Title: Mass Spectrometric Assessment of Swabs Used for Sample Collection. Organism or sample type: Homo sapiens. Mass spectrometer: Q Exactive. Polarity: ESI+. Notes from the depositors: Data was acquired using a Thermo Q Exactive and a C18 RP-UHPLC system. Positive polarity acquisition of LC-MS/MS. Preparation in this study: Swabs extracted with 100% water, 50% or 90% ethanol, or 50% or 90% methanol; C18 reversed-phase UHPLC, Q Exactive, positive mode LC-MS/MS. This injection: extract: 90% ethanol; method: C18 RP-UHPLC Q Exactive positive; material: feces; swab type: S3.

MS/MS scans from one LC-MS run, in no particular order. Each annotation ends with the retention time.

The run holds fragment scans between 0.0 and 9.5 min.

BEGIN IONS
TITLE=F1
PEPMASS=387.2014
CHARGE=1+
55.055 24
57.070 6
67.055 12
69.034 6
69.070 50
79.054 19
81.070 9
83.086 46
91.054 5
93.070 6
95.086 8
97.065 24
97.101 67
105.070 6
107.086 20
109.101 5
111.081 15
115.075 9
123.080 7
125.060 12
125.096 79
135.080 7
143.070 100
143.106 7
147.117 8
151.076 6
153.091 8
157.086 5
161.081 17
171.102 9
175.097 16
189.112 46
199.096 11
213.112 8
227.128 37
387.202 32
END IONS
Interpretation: Composition C19H31O8+; not identified further. (p = 0.96). Retention 313 s.
Peak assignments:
- 55.055 C4H7+
- 57.070 C4H9+
- 67.055 C5H7+
- 69.034 C4H5O+
- 69.070 C5H9+
- 79.054 C6H7+
- 81.070 C6H9+
- 83.086 C6H11+
- 91.054 C7H7+
- 93.070 C7H9+
- 95.086 C7H11+
- 97.065 C6H9O+
- 97.101 C7H13+
- 105.070 C8H9+
- 107.086 C8H11+
- 109.101 C8H13+
- 111.081 C7H11O+
- 115.075 C6H11O2+
- 123.080 C8H11O+
- 125.060 C7H9O2+
- 135.080 C9H11O+
- 143.070 C7H11O3+
- 143.106 C8H15O2+
- 147.117 C11H15+
- 151.076 C9H11O2+
- 153.091 C9H13O2+
- 157.086 C8H13O3+
- 161.081 C7H13O4+
- 171.102 C9H15O3+
- 175.097 C8H15O4+
- 189.112 C9H17O4+
- 199.096 C10H15O4+
- 213.112 C11H17O4+
- 227.128 C12H19O4+
- 387.202 C19H31O8+ precursor

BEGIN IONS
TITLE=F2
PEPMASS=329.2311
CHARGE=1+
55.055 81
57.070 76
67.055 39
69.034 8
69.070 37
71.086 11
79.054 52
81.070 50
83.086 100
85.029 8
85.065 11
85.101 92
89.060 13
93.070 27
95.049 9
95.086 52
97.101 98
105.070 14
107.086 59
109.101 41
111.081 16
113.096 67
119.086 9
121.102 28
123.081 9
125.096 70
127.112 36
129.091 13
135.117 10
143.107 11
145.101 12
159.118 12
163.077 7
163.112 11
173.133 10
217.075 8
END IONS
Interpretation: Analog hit: FA 18:2;O | [M+H]+ | delta +31.9898 | +O2. (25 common, 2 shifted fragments) Likely C18H32O5, observed as [M+H]+. Treat the relationship as a lead only. Retention 325 s.
Peak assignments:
- 55.055 C4H7+
- 57.070 C4H9+
- 67.055 C5H7+
- 69.034 C4H5O+
- 69.070 C5H9+
- 71.086 C5H11+
- 79.054 C6H7+
- 81.070 C6H9+
- 83.086 C6H11+
- 85.065 C5H9O+
- 85.101 C6H13+
- 93.070 C7H9+
- 95.086 C7H11+
- 97.101 C7H13+
- 105.070 C8H9+
- 107.086 C8H11+
- 109.101 C8H13+
- 111.081 C7H11O+
- 119.086 C9H11+
- 129.091 C7H13O2+
- 135.117 C10H15+
- 143.107 C8H15O2+
- 145.101 C11H13+
- 159.118 C12H15+
- 173.133 C13H17+

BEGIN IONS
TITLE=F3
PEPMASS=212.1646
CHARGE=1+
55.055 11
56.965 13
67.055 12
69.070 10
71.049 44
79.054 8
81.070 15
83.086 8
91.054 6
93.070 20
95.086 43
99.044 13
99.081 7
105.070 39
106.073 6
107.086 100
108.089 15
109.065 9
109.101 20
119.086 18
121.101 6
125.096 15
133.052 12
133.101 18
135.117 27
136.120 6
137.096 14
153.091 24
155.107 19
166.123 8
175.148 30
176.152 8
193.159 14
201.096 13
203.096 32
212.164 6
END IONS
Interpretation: Composition C12H22NO2+; not identified further. (p = 0.94). Retention 237 s.
Peak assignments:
- 55.055 C4H7+
- 67.055 C5H7+
- 69.070 C5H9+
- 71.049 C4H7O+
- 79.054 C6H7+
- 81.070 C6H9+
- 83.086 C6H11+
- 91.054 C7H7+
- 93.070 C7H9+
- 95.086 C7H11+
- 99.044 C5H7O2+
- 99.081 C6H11O+
- 105.070 C8H9+
- 107.086 C8H11+
- 109.065 C7H9O+
- 109.101 C8H13+
- 119.086 C9H11+
- 133.101 C10H13+
- 135.117 C10H15+
- 137.096 C9H13O+
- 153.091 C9H13O2+
- 155.107 C9H15O2+
- 166.123 C10H16NO+
- 212.164 C12H22NO2+ precursor

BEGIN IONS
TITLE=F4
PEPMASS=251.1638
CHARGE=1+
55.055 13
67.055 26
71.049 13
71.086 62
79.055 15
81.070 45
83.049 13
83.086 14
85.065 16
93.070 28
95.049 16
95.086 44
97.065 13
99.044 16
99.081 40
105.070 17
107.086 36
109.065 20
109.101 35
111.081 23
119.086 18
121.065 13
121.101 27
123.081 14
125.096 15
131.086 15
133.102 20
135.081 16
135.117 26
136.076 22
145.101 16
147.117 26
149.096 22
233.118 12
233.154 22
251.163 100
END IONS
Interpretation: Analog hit: FA 18:3;O2 | [M+H-H2O]+ | delta -42.0470 | -C3H6. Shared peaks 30, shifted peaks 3. Ion formula C15H23O3+. The scaffold is a hypothesis. Retention 273 s.
Peak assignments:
- 55.055 C4H7+
- 67.055 C5H7+
- 71.049 C4H7O+
- 79.055 C6H7+
- 81.070 C6H9+
- 83.049 C5H7O+
- 83.086 C6H11+
- 85.065 C5H9O+
- 93.070 C7H9+
- 95.049 C6H7O+
- 95.086 C7H11+
- 97.065 C6H9O+
- 105.070 C8H9+
- 107.086 C8H11+
- 109.065 C7H9O+
- 109.101 C8H13+
- 111.081 C7H11O+
- 119.086 C9H11+
- 121.065 C8H9O+
- 123.081 C8H11O+
- 131.086 C10H11+
- 133.102 C10H13+
- 135.081 C9H11O+
- 135.117 C10H15+
- 145.101 C11H13+
- 147.117 C11H15+
- 149.096 C10H13O+
- 233.154 C15H21O2+
- 251.163 C15H23O3+ precursor

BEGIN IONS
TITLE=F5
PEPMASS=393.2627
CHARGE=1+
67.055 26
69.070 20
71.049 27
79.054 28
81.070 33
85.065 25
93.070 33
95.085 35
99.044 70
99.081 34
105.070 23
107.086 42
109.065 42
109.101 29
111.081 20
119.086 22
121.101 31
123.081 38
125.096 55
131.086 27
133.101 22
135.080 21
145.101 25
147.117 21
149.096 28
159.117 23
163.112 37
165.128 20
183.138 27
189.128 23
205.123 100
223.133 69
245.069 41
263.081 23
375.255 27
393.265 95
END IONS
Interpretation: Composition C23H37O5+; not identified further. (p = 0.98). Retention 303 s.
Peak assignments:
- 67.055 C5H7+
- 69.070 C5H9+
- 71.049 C4H7O+
- 79.054 C6H7+
- 81.070 C6H9+
- 85.065 C5H9O+
- 93.070 C7H9+
- 95.085 C7H11+
- 99.044 C5H7O2+
- 99.081 C6H11O+
- 105.070 C8H9+
- 107.086 C8H11+
- 109.065 C7H9O+
- 109.101 C8H13+
- 111.081 C7H11O+
- 119.086 C9H11+
- 123.081 C8H11O+
- 131.086 C10H11+
- 133.101 C10H13+
- 135.080 C9H11O+
- 145.101 C11H13+
- 147.117 C11H15+
- 149.096 C10H13O+
- 159.117 C12H15+
- 163.112 C11H15O+
- 165.128 C11H17O+
- 183.138 C11H19O2+
- 189.128 C13H17O+
- 205.123 C13H17O2+
- 223.133 C13H19O3+
- 375.255 C23H35O4+
- 393.265 C23H37O5+ precursor

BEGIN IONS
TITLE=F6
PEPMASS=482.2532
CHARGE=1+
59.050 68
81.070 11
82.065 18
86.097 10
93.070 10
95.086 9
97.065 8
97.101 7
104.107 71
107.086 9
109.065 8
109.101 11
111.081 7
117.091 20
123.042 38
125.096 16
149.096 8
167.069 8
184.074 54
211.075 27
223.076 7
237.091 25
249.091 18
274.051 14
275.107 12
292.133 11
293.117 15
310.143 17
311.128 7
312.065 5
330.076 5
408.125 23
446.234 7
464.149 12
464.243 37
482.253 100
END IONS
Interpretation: Level 4: C28H36NO6+. Retention 276 s.
Peak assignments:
- 59.050 C3H7O+
- 81.070 C6H9+
- 82.065 C5H8N+
- 86.097 C5H12N+
- 93.070 C7H9+
- 95.086 C7H11+
- 97.065 C6H9O+
- 97.101 C7H13+
- 104.107 C5H14NO+
- 107.086 C8H11+
- 109.065 C7H9O+
- 109.101 C8H13+
- 111.081 C7H11O+
- 117.091 C6H13O2+
- 149.096 C10H13O+
- 184.074 C9H12O4+•
- 211.075 C14H11O2+
- 223.076 C15H11O2+
- 237.091 C16H13O2+
- 249.091 C17H13O2+
- 275.107 C19H15O2+
- 292.133 C19H18NO2+
- 293.117 C19H17O3+
- 310.143 C19H20NO3+
- 311.128 C19H19O4+
- 446.234 C28H32NO4+
- 464.243 C28H34NO5+
- 482.253 C28H36NO6+ precursor

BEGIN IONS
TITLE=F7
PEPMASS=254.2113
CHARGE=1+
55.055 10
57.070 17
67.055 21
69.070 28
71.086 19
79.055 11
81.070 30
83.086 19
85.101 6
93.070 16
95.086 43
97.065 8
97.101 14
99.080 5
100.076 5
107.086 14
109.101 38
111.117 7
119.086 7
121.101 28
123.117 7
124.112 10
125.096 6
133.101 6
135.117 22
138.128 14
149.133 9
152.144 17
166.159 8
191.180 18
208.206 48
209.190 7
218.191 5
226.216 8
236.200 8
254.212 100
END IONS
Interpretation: Composition C15H28NO2+; not identified further. (p = 0.99). Retention 300 s.
Peak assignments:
- 55.055 C4H7+
- 57.070 C4H9+
- 67.055 C5H7+
- 69.070 C5H9+
- 71.086 C5H11+
- 79.055 C6H7+
- 81.070 C6H9+
- 83.086 C6H11+
- 85.101 C6H13+
- 93.070 C7H9+
- 95.086 C7H11+
- 97.065 C6H9O+
- 97.101 C7H13+
- 99.080 C6H11O+
- 100.076 C5H10NO+
- 107.086 C8H11+
- 109.101 C8H13+
- 111.117 C8H15+
- 119.086 C9H11+
- 123.117 C9H15+
- 124.112 C8H14N+
- 133.101 C10H13+
- 135.117 C10H15+
- 138.128 C9H16N+
- 149.133 C11H17+
- 152.144 C10H18N+
- 166.159 C11H20N+
- 191.180 C14H23+
- 208.206 C14H26N+
- 209.190 C14H25O+
- 218.191 C15H24N+
- 226.216 C14H28NO+
- 236.200 C15H26NO+
- 254.212 C15H28NO2+ precursor

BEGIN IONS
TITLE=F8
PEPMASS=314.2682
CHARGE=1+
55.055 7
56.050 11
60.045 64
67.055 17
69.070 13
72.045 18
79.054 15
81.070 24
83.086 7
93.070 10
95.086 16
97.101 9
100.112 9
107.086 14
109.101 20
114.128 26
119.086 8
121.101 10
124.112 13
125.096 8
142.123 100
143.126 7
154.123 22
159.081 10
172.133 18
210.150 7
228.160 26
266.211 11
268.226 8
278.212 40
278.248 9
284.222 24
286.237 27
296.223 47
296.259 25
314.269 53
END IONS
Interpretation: Composition C18H36NO3+; not identified further. (p = 1.00). Retention 277 s.
Peak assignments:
- 55.055 C4H7+
- 56.050 C3H6N+
- 60.045 C2H6NO+
- 67.055 C5H7+
- 69.070 C5H9+
- 72.045 C3H6NO+
- 79.054 C6H7+
- 81.070 C6H9+
- 83.086 C6H11+
- 93.070 C7H9+
- 95.086 C7H11+
- 97.101 C7H13+
- 100.112 C6H14N+
- 107.086 C8H11+
- 109.101 C8H13+
- 114.128 C7H16N+
- 119.086 C9H11+
- 124.112 C8H14N+
- 142.123 C8H16NO+
- 154.123 C9H16NO+
- 172.133 C9H18NO2+
- 228.160 C12H22NO3+
- 266.211 C16H28NO2+
- 268.226 C16H30NO2+
- 278.248 C18H32NO+
- 284.222 C16H30NO3+
- 286.237 C16H32NO3+
- 296.259 C18H34NO2+
- 314.269 C18H36NO3+ precursor

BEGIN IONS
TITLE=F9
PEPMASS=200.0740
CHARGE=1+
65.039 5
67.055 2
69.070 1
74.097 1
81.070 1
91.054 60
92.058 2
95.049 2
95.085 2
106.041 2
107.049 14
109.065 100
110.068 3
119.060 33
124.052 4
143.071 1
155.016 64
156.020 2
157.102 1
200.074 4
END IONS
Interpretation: Composition C9H14NO2S+; not identified further. (p = 1.00). Retention 243 s.
Peak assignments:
- 65.039 C5H5+
- 91.054 C7H7+
- 107.049 C7H7O+
- 109.065 C7H9O+
- 155.016 C7H7O2S+
- 200.074 C9H14NO2S+ precursor

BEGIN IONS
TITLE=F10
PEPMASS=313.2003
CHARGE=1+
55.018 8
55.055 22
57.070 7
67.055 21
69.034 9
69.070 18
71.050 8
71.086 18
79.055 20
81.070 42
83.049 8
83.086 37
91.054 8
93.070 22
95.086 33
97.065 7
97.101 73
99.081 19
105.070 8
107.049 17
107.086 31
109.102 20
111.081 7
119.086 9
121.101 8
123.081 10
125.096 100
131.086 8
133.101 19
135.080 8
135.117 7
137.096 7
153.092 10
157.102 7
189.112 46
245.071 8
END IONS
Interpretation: Ion formula probably C17H29O5+. (p = 0.88). Retention 302 s.
Peak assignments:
- 55.018 C3H3O+
- 55.055 C4H7+
- 57.070 C4H9+
- 67.055 C5H7+
- 69.034 C4H5O+
- 69.070 C5H9+
- 71.050 C4H7O+
- 71.086 C5H11+
- 79.055 C6H7+
- 81.070 C6H9+
- 83.049 C5H7O+
- 83.086 C6H11+
- 91.054 C7H7+
- 93.070 C7H9+
- 95.086 C7H11+
- 97.065 C6H9O+
- 97.101 C7H13+
- 99.081 C6H11O+
- 105.070 C8H9+
- 107.049 C7H7O+
- 107.086 C8H11+
- 109.102 C8H13+
- 111.081 C7H11O+
- 119.086 C9H11+
- 123.081 C8H11O+
- 131.086 C10H11+
- 133.101 C10H13+
- 135.080 C9H11O+
- 135.117 C10H15+
- 137.096 C9H13O+
- 153.092 C9H13O2+
- 157.102 C12H13+
- 189.112 C9H17O4+

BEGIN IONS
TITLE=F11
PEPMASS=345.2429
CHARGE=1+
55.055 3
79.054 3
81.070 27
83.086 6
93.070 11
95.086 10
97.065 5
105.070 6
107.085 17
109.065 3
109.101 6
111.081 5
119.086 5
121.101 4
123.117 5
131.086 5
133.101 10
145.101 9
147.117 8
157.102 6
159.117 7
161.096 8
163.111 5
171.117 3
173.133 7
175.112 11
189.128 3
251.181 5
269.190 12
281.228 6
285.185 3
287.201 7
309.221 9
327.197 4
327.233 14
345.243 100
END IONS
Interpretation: Composition C22H33O3+; not identified further. (p = 1.00). Retention 315 s.
Chance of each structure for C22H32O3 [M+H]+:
- CC(C=O)C1CCC2C3C(=O)C=C4CC(O)CCC4(C)C3CCC12C (in silico) 0.08
- CC(C=O)C1CCC2C3=CC=C4CC(O)(O)CCC4(C)C3CCC21C 0.03
- CC(C=O)C1CCC2C3=CC=C4CCCC(O)(O)C4(C)C3CCC21C 0.03
- something else 0.86
Peak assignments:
- 55.055 C4H7+
- 79.054 C6H7+
- 81.070 C6H9+
- 83.086 C6H11+
- 93.070 C7H9+
- 95.086 C7H11+
- 97.065 C6H9O+
- 105.070 C8H9+
- 107.085 C8H11+
- 109.065 C7H9O+
- 109.101 C8H13+
- 111.081 C7H11O+
- 119.086 C9H11+
- 123.117 C9H15+
- 131.086 C10H11+
- 133.101 C10H13+
- 145.101 C11H13+
- 147.117 C11H15+
- 157.102 C12H13+
- 159.117 C12H15+
- 161.096 C11H13O+
- 163.111 C11H15O+
- 171.117 C13H15+
- 173.133 C13H17+
- 175.112 C12H15O+
- 189.128 C13H17O+
- 251.181 C19H23+
- 269.190 C19H25O+
- 281.228 C21H29+
- 285.185 C19H25O2+
- 287.201 C19H27O2+
- 309.221 C22H29O+
- 327.233 C22H31O2+
- 345.243 C22H33O3+ precursor

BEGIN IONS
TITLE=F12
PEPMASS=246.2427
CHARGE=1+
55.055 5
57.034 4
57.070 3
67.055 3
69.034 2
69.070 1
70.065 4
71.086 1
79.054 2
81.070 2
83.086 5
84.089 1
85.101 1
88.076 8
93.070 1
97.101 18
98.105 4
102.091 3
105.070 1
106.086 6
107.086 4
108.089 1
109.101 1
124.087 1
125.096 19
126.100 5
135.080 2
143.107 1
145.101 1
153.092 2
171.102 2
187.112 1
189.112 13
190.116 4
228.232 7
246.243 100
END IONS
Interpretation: Composition C14H32NO2+; not identified further. (p = 0.99). Retention 257 s.
Peak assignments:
- 55.055 C4H7+
- 57.034 C3H5O+
- 57.070 C4H9+
- 67.055 C5H7+
- 69.034 C4H5O+
- 69.070 C5H9+
- 71.086 C5H11+
- 79.054 C6H7+
- 81.070 C6H9+
- 83.086 C6H11+
- 85.101 C6H13+
- 93.070 C7H9+
- 97.101 C7H13+
- 107.086 C8H11+
- 109.101 C8H13+
- 228.232 C14H30NO+
- 246.243 C14H32NO2+ precursor

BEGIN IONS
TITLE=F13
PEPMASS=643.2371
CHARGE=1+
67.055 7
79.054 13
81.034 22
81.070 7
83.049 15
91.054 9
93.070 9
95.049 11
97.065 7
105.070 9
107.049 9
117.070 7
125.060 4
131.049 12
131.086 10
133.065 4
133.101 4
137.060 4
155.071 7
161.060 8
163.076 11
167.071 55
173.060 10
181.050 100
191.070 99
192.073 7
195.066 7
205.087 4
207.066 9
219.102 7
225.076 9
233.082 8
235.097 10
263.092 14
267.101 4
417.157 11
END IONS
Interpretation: Ion C33H39O13+, likely [M+H]+ of C33H38O13; structure open. (p = 0.87). Retention 253 s.
Peak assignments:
- 67.055 C5H7+
- 79.054 C6H7+
- 81.034 C5H5O+
- 81.070 C6H9+
- 83.049 C5H7O+
- 91.054 C7H7+
- 93.070 C7H9+
- 95.049 C6H7O+
- 97.065 C6H9O+
- 105.070 C8H9+
- 107.049 C7H7O+
- 117.070 C9H9+
- 131.049 C9H7O+
- 131.086 C10H11+
- 133.065 C9H9O+
- 133.101 C10H13+
- 137.060 C8H9O2+
- 155.071 C8H11O3+
- 161.060 C10H9O2+
- 163.076 C10H11O2+
- 167.071 C9H11O3+
- 173.060 C11H9O2+
- 181.050 C9H9O4+
- 191.070 C11H11O3+
- 195.066 C10H11O4+
- 207.066 C11H11O4+
- 219.102 C13H15O3+
- 225.076 C11H13O5+
- 233.082 C13H13O4+
- 235.097 C13H15O4+
- 263.092 C14H15O5+
- 267.101 C17H15O3+
- 417.157 C22H25O8+

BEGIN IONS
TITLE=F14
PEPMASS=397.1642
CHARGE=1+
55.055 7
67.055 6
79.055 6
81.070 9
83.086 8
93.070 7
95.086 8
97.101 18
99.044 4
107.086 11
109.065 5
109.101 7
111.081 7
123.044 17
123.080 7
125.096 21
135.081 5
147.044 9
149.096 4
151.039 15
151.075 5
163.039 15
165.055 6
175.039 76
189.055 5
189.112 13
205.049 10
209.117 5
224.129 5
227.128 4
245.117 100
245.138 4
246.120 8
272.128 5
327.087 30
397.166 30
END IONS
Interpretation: Ion formula probably C23H25O6+. (p = 0.68). Retention 271 s.
Peak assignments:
- 55.055 C4H7+
- 67.055 C5H7+
- 79.055 C6H7+
- 81.070 C6H9+
- 83.086 C6H11+
- 93.070 C7H9+
- 95.086 C7H11+
- 97.101 C7H13+
- 99.044 C5H7O2+
- 107.086 C8H11+
- 109.065 C7H9O+
- 109.101 C8H13+
- 111.081 C7H11O+
- 123.044 C7H7O2+
- 123.080 C8H11O+
- 135.081 C9H11O+
- 147.044 C9H7O2+
- 151.039 C8H7O3+
- 151.075 C9H11O2+
- 163.039 C9H7O3+
- 165.055 C9H9O3+
- 175.039 C10H7O3+
- 189.055 C11H9O3+
- 189.112 C9H17O4+
- 205.049 C11H9O4+
- 209.117 C12H17O3+
- 227.128 C12H19O4+
- 245.117 C15H17O3+
- 327.087 C18H15O6+
- 397.166 C23H25O6+ precursor
